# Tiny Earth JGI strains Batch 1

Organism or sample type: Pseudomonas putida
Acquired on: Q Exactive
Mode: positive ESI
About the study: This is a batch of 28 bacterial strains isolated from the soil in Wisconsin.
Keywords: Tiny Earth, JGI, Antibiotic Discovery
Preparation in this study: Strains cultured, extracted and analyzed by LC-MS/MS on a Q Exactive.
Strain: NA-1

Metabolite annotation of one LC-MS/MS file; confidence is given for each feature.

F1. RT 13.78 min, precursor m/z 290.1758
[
55.0551,"30" "C4H7+"
57.0708,"16" "C4H9+"
97.1019,"34" "C7H13+ loss of C10H11NO3"
132.0449,"45" "C8H6NO+ loss of C9H18O2"
134.0604,"16" "C8H8NO+ loss of C9H16O2"
146.0604,"342" "C9H8NO+ loss of C8H16O2"
160.0761,"107" "C10H10NO+ loss of C7H14O2"
174.0554,"15" "C10H8NO2+ loss of C7H16O"
188.0711,"88" "C11H10NO2+ loss of C6H14O"
189.0790,"257" "C11H11NO2+•"
191.0582,"42" "C10H9NO3+•"
192.0664,"17" "C10H10NO3+ loss of C7H14"
202.0868,"38" "C12H12NO2+ loss of C5H12O"
202.1595,"40" "C14H20N+ loss of C3H4O3"
212.1442,"15" "C15H18N+ loss of C2H6O3"
230.1545,"324" "C15H20NO+ loss of C2H4O2"
242.1549,"16" "C16H20NO+ loss of CH4O2"
242.2485,"40"
272.1653,"26" "C17H22NO2+ loss of H2O"
290.1757,"999" "C17H24NO3+ (precursor)"
]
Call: Ion formula C17H24NO3+; adduct and structure open.

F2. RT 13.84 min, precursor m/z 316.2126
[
56.0504,"460" "C3H6N+"
57.0708,"78" "C4H9+ (*CCCC)"
71.0865,"107" "C5H11+ (*CCCCC)"
74.0609,"490" "C3H8NO+"
85.1019,"59" "C6H13+ (*CCCCCC)"
98.0607,"180" "C5H8NO+"
102.0556,"999" "C4H8NO2+"
120.0661,"428" "C4H10NO3+ (*NC(CCO)C(=O)O)"
144.0659,"69" "C6H10NO3+ loss of C10H20O2"
155.1436,"155" "C10H19O+ (*C(=O)CCCCCCCCC)"
197.1543,"784" "C12H21O2+ (*C(=O)CC(=O)CCCCCCCCC)"
240.1966,"65" "C14H26NO2+ loss of C2H4O3"
298.2020,"366" "C16H28NO4+ loss of H2O"
]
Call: Level 2: C16H29NO5 | [M+H]+ | CCCCCCCCCC(=O)CC(=O)NC(CCO)C(=O)O

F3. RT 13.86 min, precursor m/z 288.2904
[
57.0708,"55" "C4H9+"
62.0610,"17"
70.0661,"27"
71.0864,"24" "C5H11+"
85.1021,"26" "C6H13+"
88.0765,"103"
102.0555,"24"
106.0869,"170"
116.0712,"63"
228.2329,"360" "C14H30NO+ loss of C3H8O"
270.1859,"43"
270.2797,"17" "C17H36NO+ loss of H2O"
288.2904,"999" "C17H38NO2+ (precursor)"
]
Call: Ion formula C17H38NO2+; adduct and structure open.

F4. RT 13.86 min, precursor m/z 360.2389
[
55.0188,"566" "C3H3O+"
56.0504,"347" "C3H6N+"
57.0709,"58" "C4H9+"
71.0864,"91" "C5H11+"
74.0609,"547" "C3H8NO+"
81.0708,"102" "C6H9+"
85.1020,"62" "C6H13+"
88.0401,"316" "C3H6NO2+"
95.0863,"86" "C7H11+"
102.0556,"317" "C4H8NO2+"
110.0606,"178" "C6H8NO+"
114.0556,"999" "C5H8NO2+"
120.0662,"296" "C4H10NO3+"
128.0713,"87" "C6H10NO2+"
132.0660,"362" "C5H10NO3+"
138.0555,"90" "C7H8NO2+"
155.1435,"124" "C10H19O+"
156.0659,"225" "C7H10NO3+"
164.0921,"99" "C6H14NO4+ loss of C12H20O2"
183.1748,"49" "C12H23O+ loss of C6H11NO5"
197.1542,"310" "C12H21O2+ loss of C6H13NO4"
209.1543,"258" "C13H21O2+ loss of C5H13NO4"
241.1806,"105" "C14H25O3+ loss of C4H9NO3"
284.2226,"129" "C16H30NO3+ loss of C2H4O3"
298.2018,"69" "C16H28NO4+ loss of C2H6O2"
300.1659,"64"
310.2016,"97" "C17H28NO4+ loss of CH6O2"
342.2283,"232" "C18H32NO5+ loss of H2O"
]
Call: Ion C18H34NO6+, likely [M+H]+ of C18H33NO6; structure open.

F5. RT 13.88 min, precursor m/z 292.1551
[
57.0708,"726" "C4H9+"
67.0552,"44" "C5H7+"
109.1018,"82" "C8H13+ loss of C8H9NO4"
120.0450,"999" "C7H6NO+ loss of C9H16O3"
127.1123,"361" "C8H15O+ loss of C8H7NO3"
148.0397,"108" "C8H6NO2+ loss of C8H16O2"
166.0504,"114" "C8H8NO3+ loss of C8H14O"
]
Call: Ion C16H22NO4+, likely [M+H]+ of C16H21NO4; structure open.
Ranked candidates for C16H21NO4 [M+H]+: (3-oxo-1,4-benzoxazin-4-yl) octanoate, CCCCCCCC(=O)ON1C(=O)COc2ccccc21: 16% | CCCCCCCC(=O)OC(=O)C1=CC(=NC)C=CC1=O: 5% | CCCCCCCC(=O)Nc1ccccc1C(=O)C(=O)O (in silico): 4% | other: 75%

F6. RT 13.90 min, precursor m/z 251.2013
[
55.0552,"113" "C4H7+ loss of C12H20O2"
57.0708,"440" "C4H9+ loss of C12H18O2"
67.0551,"322" "C5H7+ loss of C11H20O2"
69.0707,"175" "C5H9+ loss of C11H18O2"
79.0551,"270" "C6H7+ loss of C10H20O2"
81.0706,"601" "C6H9+ loss of C10H18O2"
91.0548,"128" "C7H7+ loss of C9H20O2"
93.0706,"999" "C7H9+ loss of C9H18O2"
95.0862,"661" "C7H11+ loss of C9H16O2"
97.1020,"99" "C7H13+ loss of C9H14O2"
105.0705,"121" "C8H9+ loss of C8H18O2"
107.0862,"561" "C8H11+ loss of C8H16O2"
109.1018,"501" "C8H13+ loss of C8H14O2"
119.0861,"123" "C9H11+ loss of C7H16O2"
121.0654,"537" "C8H9O+ loss of C8H18O"
121.1018,"320" "C9H13+ loss of C7H14O2"
123.1175,"196" "C9H15+ loss of C7H12O2"
131.0859,"182" "C10H11+ loss of C6H16O2"
133.1017,"103" "C10H13+ loss of C6H14O2"
135.0809,"594" "C9H11O+ loss of C7H16O"
135.1172,"170" "C10H15+ loss of C6H12O2"
137.1329,"122" "C10H17+ loss of C6H10O2"
139.0396,"133"
139.0759,"173" "C8H11O2+ loss of C8H16"
145.1017,"143"
149.0965,"213" "C10H13O+ loss of C6H14O"
149.1329,"130" "C11H17+ loss of C5H10O2"
153.0914,"302" "C9H13O2+ loss of C7H14"
167.1075,"152" "C10H15O2+ loss of C6H12"
191.1801,"480" "C14H23+ loss of C2H4O2"
195.1022,"509"
205.1956,"87" "C15H25+ loss of CH2O2"
215.1799,"354" "C16H23+ loss of 2 H2O"
219.0477,"95"
233.1906,"408" "C16H25O+ loss of H2O"
251.2012,"601" "C16H27O2+ (precursor)"
]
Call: Ion formula C16H27O2+; adduct and structure open.

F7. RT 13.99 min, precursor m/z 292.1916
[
57.0708,"828" "C4H9+"
67.0551,"43" "C5H7+"
109.1017,"98" "C8H13+ loss of C9H13NO3"
120.0450,"999" "C7H6NO+ loss of C10H20O2"
120.0813,"287" "C8H10N+ loss of C9H16O3"
127.1123,"334" "C8H15O+ loss of C9H11NO2"
148.0397,"110" "C8H6NO2+ loss of C9H20O"
166.0504,"113" "C8H8NO3+ loss of C9H18"
166.0868,"196" "C9H12NO2+ loss of C8H14O"
]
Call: Ion C17H26NO3+, likely [M+H]+ of C17H25NO3; structure open.
Ranked candidates for C17H25NO3 [M+H]+: Phe-C8:0, CCCCCCCC(=O)NC(Cc1ccccc1)C(=O)O: 30% | other: 70%

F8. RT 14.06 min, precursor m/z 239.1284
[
57.0708,"97" "C4H9+ loss of C9H10O4"
83.0864,"52" "C6H11+ loss of C7H8O4"
137.0602,"172" "C8H9O2+ loss of C5H10O2"
151.1122,"53" "C10H15O+ loss of C3H4O3"
165.0553,"149" "C9H9O3+ loss of C4H10O"
179.1070,"44" "C11H15O2+ loss of C2H4O2"
193.1230,"881" "C12H17O2+ loss of CH2O2"
207.0560,"89"
221.1180,"999" "C13H17O3+ loss of H2O"
225.0666,"73"
239.1285,"188" "C13H19O4+ (precursor)"
]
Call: Ion C13H19O4+, likely [M+H]+ of C13H18O4; structure open.

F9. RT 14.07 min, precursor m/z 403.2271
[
55.0552,"56" "C4H7+"
58.9958,"40" "C2H3S+"
67.0550,"72" "C5H7+"
69.0707,"153" "C5H9+"
76.0224,"62" "C2H6NS+"
81.0707,"318" "C6H9+"
83.0862,"161" "C6H11+"
95.0863,"394" "C7H11+"
97.1019,"51" "C7H13+"
107.0859,"67" "C8H11+"
109.1018,"458" "C8H13+"
116.0170,"553" "C4H6NOS+"
123.1173,"148" "C9H15+"
125.0966,"75" "C8H13O+"
133.1015,"74" "C10H13+"
137.0966,"85" "C9H13O+"
144.0119,"444" "C5H6NO2S+"
145.0611,"63" "C5H9N2O3+"
162.0224,"999" "C5H8NO3S+"
165.1643,"243" "C12H21+"
189.1644,"372" "C14H21+"
197.1365,"87" "C12H21S+"
207.1749,"795" "C14H23O+ loss of C5H12N2O4S"
237.0963,"43"
257.1567,"60"
282.1896,"77" "C16H28NOS+ loss of C3H7NO4"
300.1993,"80"
310.1842,"68" "C17H28NO2S+ loss of C2H7NO3"
374.3263,"41"
386.2009,"386" "C19H32NO5S+ loss of NH3"
386.2236,"49"
403.2270,"61" "C19H35N2O5S+ (precursor)"
]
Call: Ion formula C19H35N2O5S+; adduct and structure open.

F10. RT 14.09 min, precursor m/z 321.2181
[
122.0607,"82" "C7H8NO+ loss of C11H21NO2"
131.0611,"54" "C8H7N2+ loss of C10H22O3"
132.0450,"999" "C8H6NO+ loss of C10H23NO2"
149.0715,"596" "C8H9N2O+ loss of C10H20O2"
150.0552,"45" "C8H8NO2+ loss of C10H21NO"
303.2075,"113" "C18H27N2O2+ loss of H2O"
]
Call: Ion C18H29N2O3+, likely [M+H]+ of C18H28N2O3; structure open.

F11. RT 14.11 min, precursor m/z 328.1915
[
55.0552,"30" "C4H7+"
56.0505,"58" "C3H6N+"
57.0709,"31" "C4H9+"
69.0709,"14" "C5H9+"
70.0660,"15" "C4H8N+"
81.0708,"30" "C6H9+"
85.1019,"27" "C6H13+"
158.0607,"16" "C10H8NO+ loss of C10H18O2"
159.0684,"131" "C10H9NO+•"
160.0763,"50" "C10H10NO+ loss of C10H16O2"
162.0554,"28" "C9H8NO2+ loss of C11H18O"
172.0760,"58" "C11H10NO+ loss of C9H16O2"
183.0686,"67" "C12H9NO+•"
184.0763,"328" "C12H10NO+ loss of C8H16O2"
185.0841,"178" "C12H11NO+•"
186.0555,"15" "C11H8NO2+ loss of C9H18O"
186.0917,"15" "C12H12NO+ loss of C8H14O2"
188.0710,"16" "C11H10NO2+ loss of C9H16O"
196.0761,"47" "C13H10NO+ loss of C7H16O2"
198.0919,"175" "C13H12NO+ loss of C7H14O2"
216.1027,"90" "C13H14NO2+ loss of C7H12O"
222.0919,"36"
226.0865,"13" "C14H12NO2+ loss of C6H14O"
264.1967,"14"
282.1857,"28" "C19H24NO+ loss of CH2O2"
310.1808,"78" "C20H24NO2+ loss of H2O"
310.2017,"30"
313.9810,"55"
328.1916,"999" "C20H26NO3+ (precursor)"
]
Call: Formula only (level 4): ion C20H26NO3+; adduct uncertain.

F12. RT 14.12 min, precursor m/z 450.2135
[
73.0424,"48"
108.9655,"53"
152.9630,"50"
174.0558,"69" "C10H8NO2+"
175.0630,"114" "C10H9NO2+•"
191.0583,"829" "C10H9NO3+•"
257.1419,"52"
274.1444,"319" "C16H20NO3+ loss of C7H12O5"
276.1599,"999" "C16H22NO3+ loss of C7H10O5"
277.2676,"47"
285.1609,"200"
290.1758,"332" "C17H24NO3+ loss of C6H8O5"
302.1755,"86" "C18H24NO3+ loss of C5H8O5"
418.1872,"95" "C22H28NO7+ loss of CH4O"
432.2028,"61" "C23H30NO7+ loss of H2O"
450.2142,"357" "C23H32NO8+ (precursor)"
]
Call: Ion formula probably C23H32NO8+.

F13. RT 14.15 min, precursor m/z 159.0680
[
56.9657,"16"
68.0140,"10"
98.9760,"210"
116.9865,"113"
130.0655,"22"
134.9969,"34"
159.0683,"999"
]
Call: Unassigned.

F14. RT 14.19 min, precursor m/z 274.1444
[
55.0552,"35"
81.0707,"16" "C6H9+ loss of C10H11NO3"
130.0655,"16" "C9H8N+ loss of C7H12O3"
132.0446,"8" "C8H6NO+ loss of C8H14O2"
146.0604,"68" "C9H8NO+ loss of C7H12O2"
158.0604,"39" "C10H8NO+ loss of C6H12O2"
159.0683,"21" "C10H9NO+•"
162.0556,"18" "C9H8NO2+ loss of C7H12O"
172.0767,"37" "C11H10NO+ loss of C5H10O2"
173.0478,"8"
174.0557,"45" "C10H8NO2+ loss of C6H12O"
175.0634,"170" "C10H9NO2+•"
178.0506,"8" "C9H8NO3+ loss of C7H12"
186.0556,"27" "C11H8NO2+ loss of C5H12O"
186.0919,"61" "C12H12NO+ loss of C4H8O2"
188.0710,"39" "C11H10NO2+ loss of C5H10O"
189.0789,"9"
190.0502,"39" "C10H8NO3+ loss of C6H12"
200.0712,"88" "C12H10NO2+ loss of C4H10O"
201.0789,"43" "C12H11NO2+•"
214.0869,"56" "C13H12NO2+ loss of C3H8O"
215.0947,"20" "C13H13NO2+•"
228.1026,"99" "C14H14NO2+ loss of C2H6O"
228.1387,"9"
256.1342,"40" "C16H18NO2+ loss of H2O"
256.1704,"37"
257.1415,"77"
274.1445,"999" "C16H20NO3+ (precursor)"
]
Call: Level 3: related to the [M+H]+ ion of HMHQ-N-oxide:db, CCCCC=CCc1c(C)c(O)c2ccccc2[n+]1[O-], with +O -CH2 (+1.9793 Da). (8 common, 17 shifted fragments) That gives C16H19NO3 ([M+H]+). The scaffold is a hypothesis. May be an in-source fragment of F12.

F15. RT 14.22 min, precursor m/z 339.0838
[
160.0431,"723" "C6H10NO2S+ loss of C9H9NOS"
186.0590,"999" "C8H12NO2S+ loss of C7H7NOS"
190.0327,"837" "C10H8NOS+ loss of C5H11NO2S"
339.0840,"930" "C15H19N2O3S2+ (precursor)"
]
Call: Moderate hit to Pyochelin Methyl Ester, Oc1ccccc1C1=NC(C2SCC(C(=O)OC)N2C)CS1; C15H18N2O3S2 as [M+H]+. The formula is firmer than the structure.

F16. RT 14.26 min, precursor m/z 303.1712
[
81.0707,"148" "C6H9+"
123.1175,"139" "C9H15+ loss of C8H8N2O3"
135.0558,"119" "C7H7N2O+ loss of C10H16O2"
147.0557,"68" "C8H7N2O+ loss of C9H16O2"
161.0715,"54" "C9H9N2O+ loss of C8H14O2"
175.0872,"108" "C10H11N2O+ loss of C7H12O2"
187.0872,"71" "C11H11N2O+ loss of C6H12O2"
257.1654,"56" "C16H21N2O+ loss of CH2O2"
285.1605,"999" "C17H21N2O2+ loss of H2O"
303.1715,"43" "C17H23N2O3+ (precursor)"
]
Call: Ion C17H23N2O3+, likely [M+H]+ of C17H22N2O3; structure open.

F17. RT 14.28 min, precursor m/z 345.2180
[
226.2175,"176"
313.1919,"999" "C19H25N2O2+ loss of CH4O"
345.2181,"626" "C20H29N2O3+ (precursor)"
]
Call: Ion formula probably C20H29N2O3+.
Ranked candidates for C20H28N2O3 [M+H]+: COC1(c2cccc(C(N)=O)c2)C2CCCC1CN(CC1(O)CC1)C2: 12% | other: 88%

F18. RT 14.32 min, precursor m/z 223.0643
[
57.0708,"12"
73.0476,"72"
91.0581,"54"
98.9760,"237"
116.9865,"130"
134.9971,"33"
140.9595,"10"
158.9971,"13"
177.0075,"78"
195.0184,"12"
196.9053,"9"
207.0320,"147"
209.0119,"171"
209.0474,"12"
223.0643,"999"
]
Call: Not annotated.
